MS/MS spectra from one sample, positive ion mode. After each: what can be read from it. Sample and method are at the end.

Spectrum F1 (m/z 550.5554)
(55.055, 97) <C4H7+>
(57.071, 999) <C4H9+>
(67.055, 182) <C5H7+>
(69.071, 224) <C5H9+>
(71.086, 961) <C5H11+>
(81.070, 310) <C6H9+>
(83.086, 243) <C6H11+>
(85.102, 645) <C6H13+>
(89.060, 98)
(92.022, 116)
(95.086, 540) <C7H11+>
(97.101, 225) <C7H13+>
(109.101, 221) <C8H13+>
(111.117, 100) <C8H15+>
(123.117, 109) <C9H15+>
(257.248, 65) <C16H33O2+>
(266.284, 245)
(267.266, 67)
(284.295, 124) <C18H38NO+>
(285.278, 249)
(294.315, 67)
Best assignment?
Composition C36H72NO2+; not identified further. Estimated probability 0.94. RT 17.7 min.

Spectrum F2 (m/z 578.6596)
(57.071, 110) <C4H9+>
(69.071, 8) <C5H9+>
(71.086, 115) <C5H11+>
(81.071, 9)
(83.086, 8) <C6H11+>
(85.102, 69) <C6H13+>
(92.023, 13)
(95.086, 9)
(97.102, 7) <C7H13+>
(268.299, 20)
(578.661, 999) <C40H84N+ (precursor)>
Best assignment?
Composition C40H84N+; not identified further. Likely class: Organonitrogen compounds. Estimated probability 0.99. RT 17.7 min.

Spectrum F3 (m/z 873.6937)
(67.055, 160) <C5H7+>
(69.071, 60) <C5H9+>
(71.086, 20) <C5H11+>
(79.055, 68) <C6H7+>
(81.070, 197) <C6H9+>
(82.074, 10)
(83.086, 73) <C6H11+>
(91.055, 30) <C7H7+>
(92.023, 17)
(93.070, 75) <C7H9+>
(95.086, 155) <C7H11+>
(97.072, 21)
(97.079, 44)
(97.102, 27) <C7H13+>
(100.113, 39)
(105.070, 30) <C8H9+>
(107.086, 45) <C8H11+>
(109.101, 64) <C8H13+>
(116.968, 21)
(119.086, 11) <C9H11+>
(121.101, 59) <C9H13+>
(123.117, 36) <C9H15+>
(133.102, 24) <C10H13+>
(135.117, 42) <C10H15+>
(137.133, 11) <C10H17+>
(147.117, 21) <C11H15+>
(149.133, 17) <C11H17+>
(195.037, 21)
(571.470, 39) <C35H64NaO4+>
(573.486, 40) <C35H66NaO4+>
(574.485, 10)
(593.454, 54) <C37H62NaO4+>
(595.466, 35)
(599.501, 22) <C37H68NaO4+>
(619.473, 26)
(873.693, 999) <C55H94NaO6+ (precursor)>
What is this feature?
Tentative composition C55H94NaO6+. RT 17.7 min.

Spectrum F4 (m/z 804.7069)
(57.071, 349) <C4H9+>
(67.055, 710) <C5H7+>
(69.071, 509) <C5H9+>
(71.086, 279) <C5H11+>
(79.055, 174) <C6H7+>
(81.070, 908) <C6H9+>
(83.086, 354) <C6H11+>
(85.102, 255) <C6H13+>
(91.055, 80) <C7H7+>
(93.070, 307) <C7H9+>
(95.086, 999) <C7H11+>
(97.102, 244) <C7H13+>
(107.086, 161) <C8H11+>
(109.101, 492) <C8H13+>
(111.081, 76) <C7H11O+>
(111.117, 74) <C8H15+>
(121.101, 342) <C9H13+>
(123.117, 189) <C9H15+>
(135.117, 224) <C10H15+>
(137.133, 89) <C10H17+>
(149.133, 95) <C11H17+>
(184.073, 173)
(263.237, 83) <C18H31O+>
(505.424, 410)
(507.441, 979) <C32H59O4+>
(508.445, 163)
(509.454, 130)
(519.438, 215)
(533.456, 261)
(545.458, 226) <C35H61O4+>
(547.472, 122)
(559.470, 126)
(561.489, 182) <C36H65O4+>
(573.487, 108)
(587.506, 197) <C38H67O4+>
(601.519, 266) <C39H69O4+>
What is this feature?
Lipid: TG 47:3 (C50H90O6, [M+NH4]+). RT 17.7 min.

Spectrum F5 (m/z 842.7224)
(67.055, 805) <C5H7+>
(69.071, 351) <C5H9+>
(71.086, 308) <C5H11+>
(79.055, 430) <C6H7+>
(81.070, 999) <C6H9+>
(83.086, 291) <C6H11+>
(85.102, 199) <C6H13+>
(91.055, 289) <C7H7+>
(93.070, 586) <C7H9+>
(95.086, 923) <C7H11+>
(97.102, 162) <C7H13+>
(105.070, 172) <C8H9+>
(107.086, 318) <C8H11+>
(109.101, 435) <C8H13+>
(119.086, 189) <C9H11+>
(121.101, 361) <C9H13+>
(123.117, 239) <C9H15+>
(133.101, 131) <C10H13+>
(135.117, 196) <C10H15+>
(147.117, 110) <C11H15+>
(149.133, 116) <C11H17+>
(161.132, 129) <C12H17+>
(163.148, 141) <C12H19+>
(243.210, 137)
(261.221, 186) <C18H29O+>
(285.242, 120)
(337.274, 118) <C21H37O3+>
(545.456, 518) <C35H61O4+>
(546.458, 86)
(547.472, 747) <C35H63O4+>
(548.474, 108)
(569.456, 165) <C37H61O4+>
(575.503, 114)
(597.489, 399) <C39H65O4+>
(601.519, 92) <C39H69O4+>
(825.697, 125) <C53H93O6+ (loss of NH3)>
Annotation?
[M+NH4]+ of TG 50:5, C53H92O6 (rule-based lipid annotation). RT 17.7 min.

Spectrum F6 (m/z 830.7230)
(67.055, 610) <C5H7+>
(69.071, 255) <C5H9+>
(71.086, 222) <C5H11+>
(79.055, 194) <C6H7+>
(81.070, 793) <C6H9+>
(83.086, 209) <C6H11+>
(85.102, 114) <C6H13+>
(91.055, 89) <C7H7+>
(93.070, 261) <C7H9+>
(95.086, 778) <C7H11+>
(97.102, 148) <C7H13+>
(105.070, 57) <C8H9+>
(107.086, 139) <C8H11+>
(109.101, 370) <C8H13+>
(116.968, 55)
(119.086, 82) <C9H11+>
(121.101, 210) <C9H13+>
(123.117, 183) <C9H15+>
(133.101, 65) <C10H13+>
(135.117, 129) <C10H15+>
(137.133, 77) <C10H17+>
(147.117, 75) <C11H15+>
(149.132, 61) <C11H17+>
(163.148, 68) <C12H19+>
(184.073, 197)
(195.036, 66)
(263.236, 85)
(531.440, 75)
(533.457, 999) <C34H61O4+>
(534.460, 144)
(535.473, 113) <C34H63O4+>
(559.472, 69) <C36H63O4+>
(599.503, 427)
(600.506, 61)
(813.691, 94)
(830.712, 65)
Identity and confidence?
[M+NH4]+ of TG 49:4, C52H92O6 (rule-based lipid annotation). RT 17.7 min.

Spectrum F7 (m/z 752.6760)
(55.055, 191) <C4H7+>
(57.071, 662) <C4H9+>
(67.055, 562) <C5H7+>
(69.071, 539) <C5H9+>
(71.086, 519) <C5H11+>
(79.055, 279) <C6H7+>
(81.070, 769) <C6H9+>
(83.086, 357) <C6H11+>
(85.102, 397) <C6H13+>
(91.055, 259) <C7H7+>
(93.070, 343) <C7H9+>
(95.086, 999) <C7H11+>
(97.102, 320) <C7H13+>
(105.070, 109) <C8H9+>
(107.086, 162) <C8H11+>
(109.101, 453) <C8H13+>
(111.081, 162) <C7H11O+>
(119.086, 137) <C9H11+>
(121.101, 404) <C9H13+>
(123.117, 227) <C9H15+>
(133.101, 95) <C10H13+>
(135.117, 173) <C10H15+>
(137.133, 89) <C10H17+>
(294.316, 107) <C20H40N+>
(361.273, 621)
(362.277, 107)
(392.292, 366)
(453.391, 92)
(479.409, 337)
(481.425, 595) <C30H57O4+>
(493.425, 432) <C31H57O4+>
(495.440, 372)
(507.440, 498)
(509.454, 402)
(521.458, 210) <C33H61O4+>
(535.471, 226)
Which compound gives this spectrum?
triacylglycerol; TG 43:1; C46H86O6; [M+NH4]+. RT 17.8 min.

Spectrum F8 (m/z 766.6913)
(55.055, 172) <C4H7+>
(57.071, 490) <C4H9+>
(67.055, 465) <C5H7+>
(69.071, 458) <C5H9+>
(71.086, 482) <C5H11+>
(79.055, 98) <C6H7+>
(81.070, 787) <C6H9+>
(83.086, 441) <C6H11+>
(85.102, 241) <C6H13+>
(92.019, 115)
(93.070, 109) <C7H9+>
(95.086, 999) <C7H11+>
(97.102, 403) <C7H13+>
(100.112, 131) <C6H14N+>
(107.086, 94) <C8H11+>
(109.101, 572) <C8H13+>
(111.081, 126) <C7H11O+>
(111.117, 121) <C8H15+>
(121.101, 229) <C9H13+>
(123.117, 341) <C9H15+>
(135.117, 150) <C10H15+>
(137.132, 115) <C10H17+>
(184.073, 485) <C9H12O4+•>
(467.411, 172) <C29H55O4+>
(481.426, 154) <C30H57O4+>
(493.425, 237)
(495.441, 913) <C31H59O4+>
(496.444, 132)
(507.440, 437)
(508.445, 98)
(509.458, 189) <C32H61O4+>
(521.456, 594) <C33H61O4+>
(522.460, 95)
(523.471, 247)
(535.471, 379)
(549.487, 285)
What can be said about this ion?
The ion is best explained as C47H92NO6+. RT 17.8 min.

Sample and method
Organism: Homo sapiens
Instrument: Q-Exactive MS
Study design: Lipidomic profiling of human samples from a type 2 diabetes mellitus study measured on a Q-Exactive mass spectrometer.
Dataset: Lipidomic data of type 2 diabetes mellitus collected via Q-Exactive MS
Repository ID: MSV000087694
